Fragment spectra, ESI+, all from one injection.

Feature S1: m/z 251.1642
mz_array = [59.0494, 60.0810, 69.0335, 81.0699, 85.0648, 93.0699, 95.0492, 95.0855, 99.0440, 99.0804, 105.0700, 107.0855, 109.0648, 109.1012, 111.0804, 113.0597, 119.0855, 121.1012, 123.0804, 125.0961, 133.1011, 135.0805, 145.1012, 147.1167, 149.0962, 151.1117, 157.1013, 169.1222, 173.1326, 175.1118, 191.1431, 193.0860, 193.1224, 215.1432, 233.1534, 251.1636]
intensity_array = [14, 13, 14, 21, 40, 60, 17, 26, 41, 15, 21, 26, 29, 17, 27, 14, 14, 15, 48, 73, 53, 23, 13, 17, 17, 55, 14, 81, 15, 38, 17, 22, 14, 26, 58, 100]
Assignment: Ion formula C15H23O3+; adduct and structure open. (p = 1.00). RT 4.7 min.
Fragment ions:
251.1636: C15H23O3+ (precursor)
233.1534: C15H21O2+ (H2O lost)
215.1432: C15H19O+ (2 H2O lost)
193.1224: C12H17O2+ (C3H6O lost)
193.0860: C11H13O3+ (C4H10 lost)
191.1431: C13H19O+ (C2H4O2 lost)
175.1118: C12H15O+ (C3H8O2 lost)
173.1326: C13H17+ (C2H6O3 lost)
169.1222: C10H17O2+ (C5H6O lost)
157.1013: C12H13+ (C3H10O3 lost)
151.1117: C10H15O+ (C5H8O2 lost)
149.0962: C10H13O+ (C5H10O2 lost)
147.1167: C11H15+ (C4H8O3 lost)
145.1012: C11H13+ (C4H10O3 lost)
135.0805: C9H11O+ (C6H12O2 lost)
133.1011: C10H13+ (C5H10O3 lost)
125.0961: C8H13O+ (C7H10O2 lost)
123.0804: C8H11O+ (C7H12O2 lost)
121.1012: C9H13+ (C6H10O3 lost)
119.0855: C9H11+ (C6H12O3 lost)
113.0597: C6H9O2+ (C9H14O lost)
111.0804: C7H11O+ (C8H12O2 lost)
109.1012: C8H13+ (C7H10O3 lost)
109.0648: C7H9O+ (C8H14O2 lost)
107.0855: C8H11+ (C7H12O3 lost)
105.0700: C8H9+ (C7H14O3 lost)
99.0804: C6H11O+ (C9H12O2 lost)
99.0440: C5H7O2+ (C10H16O lost)
95.0855: C7H11+ (C8H12O3 lost)
95.0492: C6H7O+ (C9H16O2 lost)
93.0699: C7H9+ (C8H14O3 lost)
85.0648: C5H9O+ (C10H14O2 lost)
81.0699: C6H9+ (C9H14O3 lost)
69.0335: C4H5O+ (C11H18O2 lost)
59.0494: C3H7O+ (C12H16O2 lost)

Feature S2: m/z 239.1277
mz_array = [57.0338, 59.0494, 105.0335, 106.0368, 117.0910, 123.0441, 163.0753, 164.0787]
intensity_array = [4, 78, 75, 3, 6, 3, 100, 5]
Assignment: Likely formula C13H18O4 ([M+H]+, ion C13H19O4+). (p = 0.98). RT 4.5 min.
Candidates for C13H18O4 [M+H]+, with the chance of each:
14% 2-[2-(2-methoxyethoxy)ethoxy]-1-phenylethanone, COCCOCCOCC(=O)c1ccccc1
9% 1-(2-hydroxypropoxy)propan-2-yl benzoate, CC(O)COCC(C)OC(=O)c1ccccc1
77% other
Fragment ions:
163.0753: C10H11O2+ (C3H8O2 lost)
117.0910: C6H13O2+ (C7H6O2 lost)
105.0335: C7H5O+ (C6H14O3 lost)
59.0494: C3H7O+ (C10H12O3 lost)
57.0338: C3H5O+ (C10H14O3 lost)

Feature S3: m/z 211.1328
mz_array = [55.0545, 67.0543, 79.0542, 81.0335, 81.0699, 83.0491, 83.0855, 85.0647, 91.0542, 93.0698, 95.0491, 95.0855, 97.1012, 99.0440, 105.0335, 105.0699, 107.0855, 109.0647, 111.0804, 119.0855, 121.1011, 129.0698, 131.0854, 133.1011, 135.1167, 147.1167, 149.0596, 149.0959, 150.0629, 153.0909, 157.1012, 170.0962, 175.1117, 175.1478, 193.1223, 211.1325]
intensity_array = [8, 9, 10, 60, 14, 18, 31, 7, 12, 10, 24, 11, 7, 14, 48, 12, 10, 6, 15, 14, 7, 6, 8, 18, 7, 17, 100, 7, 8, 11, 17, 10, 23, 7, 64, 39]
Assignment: Ion formula C12H19O3+; adduct and structure open. (p = 1.00). RT 4.9 min.
Fragment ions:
211.1325: C12H19O3+ (precursor)
193.1223: C12H17O2+ (H2O lost)
175.1117: C12H15O+ (2 H2O lost)
157.1012: C12H13+ (3 H2O lost)
153.0909: C9H13O2+ (C3H6O lost)
149.0959: C10H13O+ (C2H6O2 lost)
149.0596: C9H9O2+ (C3H10O lost)
147.1167: C11H15+ (CH2O2 + H2O lost)
135.1167: C10H15+ (C2H4O3 lost)
133.1011: C10H13+ (C2H6O3 lost)
131.0854: C10H11+ (C2H8O3 lost)
129.0698: C10H9+ (C2H10O3 lost)
121.1011: C9H13+ (C3H6O3 lost)
119.0855: C9H11+ (C3H8O3 lost)
111.0804: C7H11O+ (C5H8O2 lost)
109.0647: C7H9O+ (C5H10O2 lost)
107.0855: C8H11+ (C4H8O3 lost)
105.0699: C8H9+ (C4H10O3 lost)
105.0335: C7H5O+ (C5H14O2 lost)
99.0440: C5H7O2+ (C7H12O lost)
97.1012: C7H13+ (C5H6O3 lost)
95.0855: C7H11+ (C5H8O3 lost)
95.0491: C6H7O+ (C6H12O2 lost)
93.0698: C7H9+ (C5H10O3 lost)
91.0542: C7H7+ (C5H12O3 lost)
85.0647: C5H9O+ (C7H10O2 lost)
83.0855: C6H11+ (C6H8O3 lost)
83.0491: C5H7O+ (C7H12O2 lost)
81.0699: C6H9+ (C6H10O3 lost)
81.0335: C5H5O+ (C7H14O2 lost)
79.0542: C6H7+ (C6H12O3 lost)
67.0543: C5H7+ (C7H12O3 lost)
55.0545: C4H7+ (C8H12O3 lost)

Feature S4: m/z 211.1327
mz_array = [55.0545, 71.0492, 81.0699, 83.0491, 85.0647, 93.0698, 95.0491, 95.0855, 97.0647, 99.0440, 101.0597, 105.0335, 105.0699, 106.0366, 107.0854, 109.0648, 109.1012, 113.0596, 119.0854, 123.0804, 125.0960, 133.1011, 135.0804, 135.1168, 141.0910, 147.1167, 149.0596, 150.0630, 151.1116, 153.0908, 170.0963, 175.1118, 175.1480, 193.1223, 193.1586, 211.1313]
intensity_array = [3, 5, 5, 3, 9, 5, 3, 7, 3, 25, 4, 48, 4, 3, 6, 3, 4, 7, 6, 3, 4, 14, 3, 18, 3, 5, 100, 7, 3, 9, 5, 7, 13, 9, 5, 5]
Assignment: Ion formula C12H19O3+; adduct and structure open. (p = 1.00). RT 4.5 min.
Fragment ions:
211.1313: C12H19O3+ (precursor)
193.1223: C12H17O2+ (H2O lost)
175.1118: C12H15O+ (2 H2O lost)
153.0908: C9H13O2+ (C3H6O lost)
149.0596: C9H9O2+ (C3H10O lost)
147.1167: C11H15+ (CH2O2 + H2O lost)
135.1168: C10H15+ (C2H4O3 lost)
133.1011: C10H13+ (C2H6O3 lost)
125.0960: C8H13O+ (C4H6O2 lost)
119.0854: C9H11+ (C3H8O3 lost)
113.0596: C6H9O2+ (C6H10O lost)
109.1012: C8H13+ (C4H6O3 lost)
107.0854: C8H11+ (C4H8O3 lost)
105.0699: C8H9+ (C4H10O3 lost)
105.0335: C7H5O+ (C5H14O2 lost)
101.0597: C5H9O2+ (C7H10O lost)
99.0440: C5H7O2+ (C7H12O lost)
95.0855: C7H11+ (C5H8O3 lost)
93.0698: C7H9+ (C5H10O3 lost)
85.0647: C5H9O+ (C7H10O2 lost)
81.0699: C6H9+ (C6H10O3 lost)
71.0492: C4H7O+ (C8H12O2 lost)

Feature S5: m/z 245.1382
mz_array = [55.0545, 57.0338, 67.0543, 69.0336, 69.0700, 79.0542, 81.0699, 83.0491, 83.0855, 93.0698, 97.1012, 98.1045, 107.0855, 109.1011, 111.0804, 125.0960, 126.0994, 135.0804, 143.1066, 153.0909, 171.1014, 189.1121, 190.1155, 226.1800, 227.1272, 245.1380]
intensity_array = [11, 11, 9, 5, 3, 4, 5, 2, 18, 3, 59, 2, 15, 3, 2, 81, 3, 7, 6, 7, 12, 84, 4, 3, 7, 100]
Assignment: Ion formula C12H21O5+; adduct and structure open. (p = 1.00). RT 4.8 min.
Fragment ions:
245.1380: C12H21O5+ (precursor)
227.1272: C12H19O4+ (H2O lost)
189.1121: C9H17O4+ (C3H4O lost)
171.1014: C9H15O3+ (C3H6O2 lost)
153.0909: C9H13O2+ (C3H8O3 lost)
143.1066: C8H15O2+ (C4H6O3 lost)
135.0804: C9H11O+ (C3H10O4 lost)
125.0960: C8H13O+ (C4H8O4 lost)
107.0855: C8H11+ (C4H10O5 lost)
97.1012: C7H13+ (C5H8O5 lost)
83.0855: C6H11+ (C6H10O5 lost)
81.0699: C6H9+ (C6H12O5 lost)
79.0542: C6H7+ (C6H14O5 lost)
69.0336: C4H5O+ (C8H16O4 lost)
67.0543: C5H7+ (C7H14O5 lost)
57.0338: C3H5O+ (C9H16O4 lost)
55.0545: C4H7+ (C8H14O5 lost)

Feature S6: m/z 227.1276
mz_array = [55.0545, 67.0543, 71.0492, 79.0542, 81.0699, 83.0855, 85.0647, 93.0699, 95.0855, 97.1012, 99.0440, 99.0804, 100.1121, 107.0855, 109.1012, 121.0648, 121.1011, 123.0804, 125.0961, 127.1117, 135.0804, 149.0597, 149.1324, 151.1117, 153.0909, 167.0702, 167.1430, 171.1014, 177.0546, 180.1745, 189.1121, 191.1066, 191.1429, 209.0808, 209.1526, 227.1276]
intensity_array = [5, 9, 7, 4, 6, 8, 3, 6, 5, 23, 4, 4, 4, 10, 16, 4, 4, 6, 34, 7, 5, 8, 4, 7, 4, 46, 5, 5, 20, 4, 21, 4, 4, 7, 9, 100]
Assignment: Ion formula C12H19O4+; adduct and structure open. Possibly formed in the source. (p = 0.99). RT 4.6 min.
Fragment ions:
227.1276: C12H19O4+ (precursor)
191.1066: C12H15O2+ (2 H2O lost)
189.1121: C9H17O4+ (C3H2 lost)
171.1014: C9H15O3+ (C3H4O lost)
167.0702: C9H11O3+ (C3H8O lost)
153.0909: C9H13O2+ (C3H6O2 lost)
151.1117: C10H15O+ (C2H4O3 lost)
149.1324: C11H17+ (CH2O4 lost)
149.0597: C9H9O2+ (C3H10O2 lost)
135.0804: C9H11O+ (C3H8O3 lost)
127.1117: C8H15O+ (C4H4O3 lost)
125.0961: C8H13O+ (C4H6O3 lost)
123.0804: C8H11O+ (C4H8O3 lost)
121.1011: C9H13+ (C3H6O4 lost)
121.0648: C8H9O+ (C4H10O3 lost)
109.1012: C8H13+ (C4H6O4 lost)
107.0855: C8H11+ (C4H8O4 lost)
99.0804: C6H11O+ (C6H8O3 lost)
99.0440: C5H7O2+ (C7H12O2 lost)
97.1012: C7H13+ (C5H6O4 lost)
95.0855: C7H11+ (C5H8O4 lost)
93.0699: C7H9+ (C5H10O4 lost)
85.0647: C5H9O+ (C7H10O3 lost)
83.0855: C6H11+ (C6H8O4 lost)
81.0699: C6H9+ (C6H10O4 lost)
79.0542: C6H7+ (C6H12O4 lost)
71.0492: C4H7O+ (C8H12O3 lost)
67.0543: C5H7+ (C7H12O4 lost)
55.0545: C4H7+ (C8H12O4 lost)

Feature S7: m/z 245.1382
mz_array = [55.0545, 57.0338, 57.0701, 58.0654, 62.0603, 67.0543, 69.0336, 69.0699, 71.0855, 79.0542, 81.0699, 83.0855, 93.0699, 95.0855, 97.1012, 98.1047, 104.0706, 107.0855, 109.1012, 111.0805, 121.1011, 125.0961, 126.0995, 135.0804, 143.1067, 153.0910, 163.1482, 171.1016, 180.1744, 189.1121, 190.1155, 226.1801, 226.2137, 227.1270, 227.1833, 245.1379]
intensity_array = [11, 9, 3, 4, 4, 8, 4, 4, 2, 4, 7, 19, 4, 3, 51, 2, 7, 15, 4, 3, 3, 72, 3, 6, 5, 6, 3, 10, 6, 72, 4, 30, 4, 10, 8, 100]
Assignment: Ion formula C12H21O5+; adduct and structure open. (p = 0.97). RT 4.6 min.
Fragment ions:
245.1379: C12H21O5+ (precursor)
227.1270: C12H19O4+ (H2O lost)
189.1121: C9H17O4+ (C3H4O lost)
171.1016: C9H15O3+ (C3H6O2 lost)
153.0910: C9H13O2+ (C3H8O3 lost)
143.1067: C8H15O2+ (C4H6O3 lost)
135.0804: C9H11O+ (C3H10O4 lost)
125.0961: C8H13O+ (C4H8O4 lost)
109.1012: C8H13+ (C4H8O5 lost)
107.0855: C8H11+ (C4H10O5 lost)
97.1012: C7H13+ (C5H8O5 lost)
93.0699: C7H9+ (C5H12O5 lost)
83.0855: C6H11+ (C6H10O5 lost)
81.0699: C6H9+ (C6H12O5 lost)
79.0542: C6H7+ (C6H14O5 lost)
69.0699: C5H9+ (C7H12O5 lost)
69.0336: C4H5O+ (C8H16O4 lost)
67.0543: C5H7+ (C7H14O5 lost)
57.0701: C4H9+ (C8H12O5 lost)
57.0338: C3H5O+ (C9H16O4 lost)
55.0545: C4H7+ (C8H14O5 lost)

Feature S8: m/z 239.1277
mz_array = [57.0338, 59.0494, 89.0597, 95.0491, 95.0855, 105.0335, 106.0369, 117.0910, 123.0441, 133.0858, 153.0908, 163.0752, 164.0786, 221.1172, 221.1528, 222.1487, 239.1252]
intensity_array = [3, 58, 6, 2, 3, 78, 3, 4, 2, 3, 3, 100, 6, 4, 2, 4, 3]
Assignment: Likely formula C13H18O4 ([M+H]+, ion C13H19O4+). Likely class: Benzene and substituted derivatives. (p = 0.99). RT 4.7 min.
Candidates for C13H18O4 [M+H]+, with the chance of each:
10% 1-(2-hydroxypropoxy)propan-2-yl benzoate, CC(O)COCC(C)OC(=O)c1ccccc1
90% other
Fragment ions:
239.1252: C13H19O4+ (precursor)
163.0752: C10H11O2+ (C3H8O2 lost)
117.0910: C6H13O2+ (C7H6O2 lost)
105.0335: C7H5O+ (C6H14O3 lost)
89.0597: C4H9O2+ (C9H10O2 lost)
59.0494: C3H7O+ (C10H12O3 lost)

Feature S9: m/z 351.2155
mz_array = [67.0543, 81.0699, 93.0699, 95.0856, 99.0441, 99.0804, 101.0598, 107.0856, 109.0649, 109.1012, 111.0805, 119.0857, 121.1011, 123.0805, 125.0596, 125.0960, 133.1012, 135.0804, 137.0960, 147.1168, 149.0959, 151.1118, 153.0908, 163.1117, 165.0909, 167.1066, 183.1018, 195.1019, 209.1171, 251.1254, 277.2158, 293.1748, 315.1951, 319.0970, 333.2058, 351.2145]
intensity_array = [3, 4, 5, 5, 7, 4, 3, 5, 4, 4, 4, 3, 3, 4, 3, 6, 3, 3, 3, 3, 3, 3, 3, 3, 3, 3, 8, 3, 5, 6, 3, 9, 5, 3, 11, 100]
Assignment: Ion formula C20H31O5+; adduct and structure open. (p = 1.00). RT 4.4 min.
Fragment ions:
351.2145: C20H31O5+ (precursor)
333.2058: C20H29O4+ (H2O lost)
315.1951: C20H27O3+ (2 H2O lost)
293.1748: C17H25O4+ (C3H6O lost)
277.2158: C18H29O2+ (C2H2O3 lost)
209.1171: C12H17O3+ (C8H14O2 lost)
195.1019: C11H15O3+ (C9H16O2 lost)
183.1018: C10H15O3+ (C10H16O2 lost)
167.1066: C10H15O2+ (C10H16O3 lost)
165.0909: C10H13O2+ (C10H18O3 lost)
163.1117: C11H15O+ (C9H16O4 lost)
153.0908: C9H13O2+ (C11H18O3 lost)
151.1118: C10H15O+
149.0959: C10H13O+
147.1168: C11H15+
137.0960: C9H13O+
135.0804: C9H11O+
133.1012: C10H13+
125.0960: C8H13O+
125.0596: C7H9O2+
123.0805: C8H11O+
121.1011: C9H13+
119.0857: C9H11+
111.0805: C7H11O+
109.1012: C8H13+
109.0649: C7H9O+
107.0856: C8H11+
101.0598: C5H9O2+
99.0804: C6H11O+
99.0441: C5H7O2+
95.0856: C7H11+
93.0699: C7H9+
81.0699: C6H9+
67.0543: C5H7+

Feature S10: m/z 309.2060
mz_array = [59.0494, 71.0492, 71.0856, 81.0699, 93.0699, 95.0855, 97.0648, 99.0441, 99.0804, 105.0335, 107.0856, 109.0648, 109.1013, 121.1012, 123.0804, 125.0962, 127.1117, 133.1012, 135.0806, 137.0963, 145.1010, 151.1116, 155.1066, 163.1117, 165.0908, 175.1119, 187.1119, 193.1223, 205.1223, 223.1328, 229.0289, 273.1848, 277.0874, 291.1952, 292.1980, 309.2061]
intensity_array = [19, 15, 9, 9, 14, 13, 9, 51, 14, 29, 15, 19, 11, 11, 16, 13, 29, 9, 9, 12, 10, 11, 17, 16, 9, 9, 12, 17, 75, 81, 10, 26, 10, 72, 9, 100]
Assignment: Ion formula C18H29O4+; adduct and structure open. (p = 0.99). RT 4.6 min.
Fragment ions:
309.2061: C18H29O4+ (precursor)
291.1952: C18H27O3+ (H2O lost)
273.1848: C18H25O2+ (2 H2O lost)
223.1328: C13H19O3+ (C5H10O lost)
205.1223: C13H17O2+ (C5H12O2 lost)
193.1223: C12H17O2+ (C6H12O2 lost)
175.1119: C12H15O+ (C6H14O3 lost)
165.0908: C10H13O2+ (C8H16O2 lost)
163.1117: C11H15O+ (C7H14O3 lost)
155.1066: C9H15O2+ (C9H14O2 lost)
151.1116: C10H15O+ (C8H14O3 lost)
145.1010: C11H13+ (C7H16O4 lost)
137.0963: C9H13O+ (C9H16O3 lost)
135.0806: C9H11O+ (C9H18O3 lost)
133.1012: C10H13+ (C8H16O4 lost)
127.1117: C8H15O+ (C10H14O3 lost)
125.0962: C8H13O+ (C10H16O3 lost)
123.0804: C8H11O+ (C10H18O3 lost)
121.1012: C9H13+ (C9H16O4 lost)
109.1013: C8H13+
109.0648: C7H9O+
107.0856: C8H11+
105.0335: C7H5O+
99.0804: C6H11O+
99.0441: C5H7O2+
97.0648: C6H9O+
95.0855: C7H11+
93.0699: C7H9+
81.0699: C6H9+
71.0856: C5H11+
71.0492: C4H7O+
59.0494: C3H7O+

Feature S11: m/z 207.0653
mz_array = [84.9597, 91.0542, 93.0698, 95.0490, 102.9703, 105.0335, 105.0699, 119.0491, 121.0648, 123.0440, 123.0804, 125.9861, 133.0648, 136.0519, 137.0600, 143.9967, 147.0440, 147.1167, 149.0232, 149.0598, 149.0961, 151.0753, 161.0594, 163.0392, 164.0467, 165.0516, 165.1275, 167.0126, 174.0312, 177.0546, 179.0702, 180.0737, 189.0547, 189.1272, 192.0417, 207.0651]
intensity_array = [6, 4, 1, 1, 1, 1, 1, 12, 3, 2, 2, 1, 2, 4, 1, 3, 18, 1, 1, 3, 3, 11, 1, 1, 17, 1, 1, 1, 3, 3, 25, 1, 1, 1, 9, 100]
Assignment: Likely formula C11H10O4 ([M+H]+, ion C11H11O4+). (p = 0.97). RT 4.7 min.
Fragment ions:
207.0651: C11H11O4+ (precursor)
192.0417: C10H8O4+•
189.0547: C11H9O3+ (H2O lost)
179.0702: C10H11O3+ (CO lost)
177.0546: C10H9O3+ (CH2O lost)
174.0312: C10H6O3+•
164.0467: C9H8O3+•
151.0753: C9H11O2+ (C2O2 lost)
149.0598: C9H9O2+ (C2H2O2 lost)
149.0232: C8H5O3+ (C3H6O lost)
147.0440: C9H7O2+ (C2H4O2 lost)
136.0519: C8H8O2+•
133.0648: C9H9O+ (C2H2O3 lost)
123.0804: C8H11O+ (C3O3 lost)
123.0440: C7H7O2+ (C4H4O2 lost)
121.0648: C8H9O+ (C3H2O3 lost)
119.0491: C8H7O+ (C3H4O3 lost)
105.0335: C7H5O+ (C4H6O3 lost)
95.0490: C6H7O+ (C5H4O3 lost)
93.0698: C7H9+ (C4H2O4 lost)
91.0542: C7H7+ (C4H4O4 lost)

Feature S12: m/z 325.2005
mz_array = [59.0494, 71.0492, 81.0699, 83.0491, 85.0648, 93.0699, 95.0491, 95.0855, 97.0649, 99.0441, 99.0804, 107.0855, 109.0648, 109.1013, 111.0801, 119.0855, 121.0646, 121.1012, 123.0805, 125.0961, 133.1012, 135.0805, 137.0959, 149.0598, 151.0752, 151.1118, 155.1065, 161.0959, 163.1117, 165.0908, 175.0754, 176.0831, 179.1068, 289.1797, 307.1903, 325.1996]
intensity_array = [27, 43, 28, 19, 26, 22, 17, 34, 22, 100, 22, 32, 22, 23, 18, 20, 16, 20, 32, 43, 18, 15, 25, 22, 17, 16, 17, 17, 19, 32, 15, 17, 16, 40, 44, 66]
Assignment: Ion formula C18H29O5+; adduct and structure open. (p = 1.00). RT 4.7 min.
Fragment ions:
325.1996: C18H29O5+ (precursor)
307.1903: C18H27O4+ (H2O lost)
289.1797: C18H25O3+ (2 H2O lost)
179.1068: C11H15O2+ (C7H14O3 lost)
176.0831: C11H12O2+•
175.0754: C11H11O2+ (C7H18O3 lost)
165.0908: C10H13O2+ (C8H16O3 lost)
163.1117: C11H15O+ (C7H14O4 lost)
161.0959: C11H13O+ (C7H16O4 lost)
155.1065: C9H15O2+ (C9H14O3 lost)
151.1118: C10H15O+ (C8H14O4 lost)
151.0752: C9H11O2+ (C9H18O3 lost)
149.0598: C9H9O2+ (C9H20O3 lost)
137.0959: C9H13O+ (C9H16O4 lost)
135.0805: C9H11O+ (C9H18O4 lost)
133.1012: C10H13+ (C8H16O5 lost)
125.0961: C8H13O+
123.0805: C8H11O+
121.1012: C9H13+
121.0646: C8H9O+
119.0855: C9H11+
111.0801: C7H11O+
109.1013: C8H13+
109.0648: C7H9O+
107.0855: C8H11+
99.0804: C6H11O+
99.0441: C5H7O2+
97.0649: C6H9O+
95.0855: C7H11+
95.0491: C6H7O+
93.0699: C7H9+
85.0648: C5H9O+
83.0491: C5H7O+
81.0699: C6H9+
71.0492: C4H7O+
59.0494: C3H7O+

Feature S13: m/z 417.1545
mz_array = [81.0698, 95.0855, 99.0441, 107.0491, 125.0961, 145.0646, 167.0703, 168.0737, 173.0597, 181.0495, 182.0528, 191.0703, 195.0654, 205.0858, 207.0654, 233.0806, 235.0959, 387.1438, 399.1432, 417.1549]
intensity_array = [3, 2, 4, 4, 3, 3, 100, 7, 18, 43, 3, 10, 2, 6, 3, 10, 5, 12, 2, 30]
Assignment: Ion formula C22H25O8+; adduct and structure open. (p = 0.96). RT 4.6 min.
Fragment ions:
417.1549: C22H25O8+ (precursor)
387.1438: C21H23O7+ (CH2O lost)
235.0959: C13H15O4+ (C9H10O4 lost)
233.0806: C13H13O4+ (C9H12O4 lost)
205.0858: C12H13O3+
191.0703: C11H11O3+
181.0495: C9H9O4+
173.0597: C11H9O2+
167.0703: C9H11O3+

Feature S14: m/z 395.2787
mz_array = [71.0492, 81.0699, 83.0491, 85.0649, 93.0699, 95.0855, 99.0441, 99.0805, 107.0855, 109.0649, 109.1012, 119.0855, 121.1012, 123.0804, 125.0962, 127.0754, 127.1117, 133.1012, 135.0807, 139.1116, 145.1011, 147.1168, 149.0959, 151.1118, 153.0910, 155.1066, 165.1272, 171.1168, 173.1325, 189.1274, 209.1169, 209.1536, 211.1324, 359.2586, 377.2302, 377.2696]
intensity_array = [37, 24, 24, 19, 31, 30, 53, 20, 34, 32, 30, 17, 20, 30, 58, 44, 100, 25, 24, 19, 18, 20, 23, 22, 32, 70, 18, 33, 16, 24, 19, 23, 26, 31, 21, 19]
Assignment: Ion formula C23H39O5+; adduct and structure open. (p = 0.96). RT 4.7 min.
Fragment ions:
377.2696: C23H37O4+ (H2O lost)
359.2586: C23H35O3+ (2 H2O lost)
211.1324: C12H19O3+ (C11H20O2 lost)
209.1536: C13H21O2+ (C10H18O3 lost)
209.1169: C12H17O3+ (C11H22O2 lost)
189.1274: C13H17O+
173.1325: C13H17+
171.1168: C13H15+
165.1272: C11H17O+
155.1066: C9H15O2+
153.0910: C9H13O2+
151.1118: C10H15O+
149.0959: C10H13O+
147.1168: C11H15+
145.1011: C11H13+
139.1116: C9H15O+
135.0807: C9H11O+
133.1012: C10H13+
127.1117: C8H15O+
127.0754: C7H11O2+
125.0962: C8H13O+
123.0804: C8H11O+
121.1012: C9H13+
119.0855: C9H11+
109.1012: C8H13+
109.0649: C7H9O+
107.0855: C8H11+
99.0805: C6H11O+
99.0441: C5H7O2+
95.0855: C7H11+
93.0699: C7H9+
85.0649: C5H9O+
83.0491: C5H7O+
81.0699: C6H9+
71.0492: C4H7O+

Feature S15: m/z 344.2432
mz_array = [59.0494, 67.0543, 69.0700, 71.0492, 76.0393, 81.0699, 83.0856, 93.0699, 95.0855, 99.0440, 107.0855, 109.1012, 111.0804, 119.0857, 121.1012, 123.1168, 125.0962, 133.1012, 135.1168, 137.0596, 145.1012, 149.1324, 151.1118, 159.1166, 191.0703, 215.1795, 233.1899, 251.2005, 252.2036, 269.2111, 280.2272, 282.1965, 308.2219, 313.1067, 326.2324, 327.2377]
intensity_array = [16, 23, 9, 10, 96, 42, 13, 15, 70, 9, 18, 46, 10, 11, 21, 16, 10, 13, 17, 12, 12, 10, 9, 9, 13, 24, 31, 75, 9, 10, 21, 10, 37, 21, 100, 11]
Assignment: Likely formula C18H33NO5 ([M+H]+, ion C18H34NO5+). Likely class: Carboxylic acids and derivatives. (p = 0.97). RT 4.3 min.
Candidates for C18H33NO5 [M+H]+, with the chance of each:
9% O=C(O)CNC(=O)CCCCCCCCC(=O)CCCCCCO (in silico)
3% 16-(carboxymethylamino)-16-oxohexadecanoic acid, O=C(O)CCCCCCCCCCCCCCC(=O)NCC(=O)O (in silico)
88% other
Fragment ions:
326.2324: C18H32NO4+ (H2O lost)
308.2219: C18H30NO3+ (2 H2O lost)
280.2272: C17H30NO2+ (CH2O2 + H2O lost)
269.2111: C16H29O3+ (C2H5NO2 lost)
251.2005: C16H27O2+ (C2H7NO3 lost)
233.1899: C16H25O+ (C2H9NO4 lost)
215.1795: C16H23+ (C2H11NO5 lost)
159.1166: C12H15+ (C6H19NO5 lost)
151.1118: C10H15O+ (C8H19NO4 lost)
149.1324: C11H17+ (C7H17NO5 lost)
145.1012: C11H13+ (C7H21NO5 lost)
137.0596: C8H9O2+
135.1168: C10H15+
133.1012: C10H13+
125.0962: C8H13O+
123.1168: C9H15+
121.1012: C9H13+
119.0857: C9H11+
111.0804: C7H11O+
109.1012: C8H13+
107.0855: C8H11+
99.0440: C5H7O2+
95.0855: C7H11+
93.0699: C7H9+
83.0856: C6H11+
81.0699: C6H9+
76.0393: C2H6NO2+
71.0492: C4H7O+
69.0700: C5H9+
67.0543: C5H7+
59.0494: C3H7O+

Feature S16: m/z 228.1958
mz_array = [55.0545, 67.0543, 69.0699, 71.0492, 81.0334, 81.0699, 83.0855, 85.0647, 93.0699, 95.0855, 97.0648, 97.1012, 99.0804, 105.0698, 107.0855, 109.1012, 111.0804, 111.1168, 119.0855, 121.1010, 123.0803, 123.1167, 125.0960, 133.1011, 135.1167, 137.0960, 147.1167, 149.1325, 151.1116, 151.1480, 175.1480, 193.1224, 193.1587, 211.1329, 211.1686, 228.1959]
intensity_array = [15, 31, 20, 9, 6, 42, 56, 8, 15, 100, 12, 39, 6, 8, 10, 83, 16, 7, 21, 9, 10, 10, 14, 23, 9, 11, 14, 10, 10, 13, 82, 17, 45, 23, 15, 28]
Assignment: Ion formula C13H26NO2+; adduct and structure open. Likely class: Fatty Acyls. (p = 1.00). RT 4.9 min.
Fragment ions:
228.1959: C13H26NO2+ (precursor)
211.1686: C13H23O2+ (NH3 lost)
193.1587: C13H21O+ (H2O + NH3 lost)
175.1480: C13H19+ (2 H2O + NH3 lost)
151.1480: C11H19+ (C2H7NO2 lost)
151.1116: C10H15O+ (C3H11NO lost)
149.1325: C11H17+ (C2H9NO2 lost)
147.1167: C11H15+ (C2H11NO2 lost)
135.1167: C10H15+ (C3H11NO2 lost)
133.1011: C10H13+ (C3H13NO2 lost)
125.0960: C8H13O+ (C5H13NO lost)
123.1167: C9H15+ (C4H11NO2 lost)
123.0803: C8H11O+ (C5H15NO lost)
121.1010: C9H13+ (C4H13NO2 lost)
119.0855: C9H11+ (C4H15NO2 lost)
111.1168: C8H15+ (C5H11NO2 lost)
111.0804: C7H11O+ (C6H15NO lost)
109.1012: C8H13+ (C5H13NO2 lost)
107.0855: C8H11+ (C5H15NO2 lost)
105.0698: C8H9+ (C5H17NO2 lost)
99.0804: C6H11O+ (C7H15NO lost)
97.1012: C7H13+ (C6H13NO2 lost)
97.0648: C6H9O+ (C7H17NO lost)
95.0855: C7H11+ (C6H15NO2 lost)
93.0699: C7H9+ (C6H17NO2 lost)
85.0647: C5H9O+ (C8H17NO lost)
83.0855: C6H11+ (C7H15NO2 lost)
81.0699: C6H9+ (C7H17NO2 lost)
81.0334: C5H5O+ (C8H21NO lost)
71.0492: C4H7O+ (C9H19NO lost)
69.0699: C5H9+ (C8H17NO2 lost)
67.0543: C5H7+ (C8H19NO2 lost)
55.0545: C4H7+ (C9H19NO2 lost)

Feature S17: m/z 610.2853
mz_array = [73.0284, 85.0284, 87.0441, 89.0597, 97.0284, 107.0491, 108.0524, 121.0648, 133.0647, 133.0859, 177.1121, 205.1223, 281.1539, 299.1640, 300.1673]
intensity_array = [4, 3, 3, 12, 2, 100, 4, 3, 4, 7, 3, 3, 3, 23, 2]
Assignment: Likely formula C30H40O12 ([M+NH4]+, ion C30H44NO12+). This ion alone may not settle the call. (p = 0.91). RT 4.3 min.
Fragment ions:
299.1640: C19H23O3+
133.0859: C6H13O3+
107.0491: C7H7O+
89.0597: C4H9O2+

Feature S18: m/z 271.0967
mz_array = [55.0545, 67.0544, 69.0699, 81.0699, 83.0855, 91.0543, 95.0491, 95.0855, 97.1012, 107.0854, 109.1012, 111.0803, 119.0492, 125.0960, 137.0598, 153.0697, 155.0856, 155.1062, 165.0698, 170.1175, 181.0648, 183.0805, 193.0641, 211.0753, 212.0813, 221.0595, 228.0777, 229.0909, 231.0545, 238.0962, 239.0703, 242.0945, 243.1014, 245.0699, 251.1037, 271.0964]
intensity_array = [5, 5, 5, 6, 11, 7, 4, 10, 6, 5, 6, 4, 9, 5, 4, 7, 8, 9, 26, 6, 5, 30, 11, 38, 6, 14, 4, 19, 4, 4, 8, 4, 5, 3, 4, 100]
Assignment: Likely formula C16H14O4 ([M+H]+, ion C16H15O4+). Likely class: Stilbenes. (p = 0.82). RT 4.6 min.
Fragment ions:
271.0964: C16H15O4+ (precursor)
243.1014: C15H15O3+ (CO lost)
242.0945: C15H14O3+•
239.0703: C15H11O3+ (CH4O lost)
228.0777: C14H12O3+•
221.0595: C15H9O2+ (CH6O2 lost)
211.0753: C14H11O2+ (C2H4O2 lost)
193.0641: C14H9O+ (C2H6O3 lost)
183.0805: C13H11O+ (C3H4O3 lost)
181.0648: C13H9O+ (C3H6O3 lost)
165.0698: C13H9+ (C3H6O4 lost)
155.0856: C12H11+ (C4H4O4 lost)
153.0697: C12H9+ (C4H6O4 lost)
137.0598: C8H9O2+ (C8H6O2 lost)
119.0492: C8H7O+ (C8H8O3 lost)
107.0854: C8H11+ (C8H4O4 lost)
95.0491: C6H7O+ (C10H8O3 lost)
91.0543: C7H7+ (C9H8O4 lost)
81.0699: C6H9+ (C10H6O4 lost)
69.0699: C5H9+
67.0544: C5H7+
55.0545: C4H7+

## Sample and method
Source given for the study: built environment
Mass spectrometer: Q Exactive
Preparation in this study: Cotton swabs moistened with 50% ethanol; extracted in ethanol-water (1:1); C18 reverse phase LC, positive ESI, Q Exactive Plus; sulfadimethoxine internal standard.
Surface location: floor_lab
Method: C18 positive ESI Q Exactive Plus
Extract: 50% ethanol
Setting: research building
Material: linoleum surface swab
Project: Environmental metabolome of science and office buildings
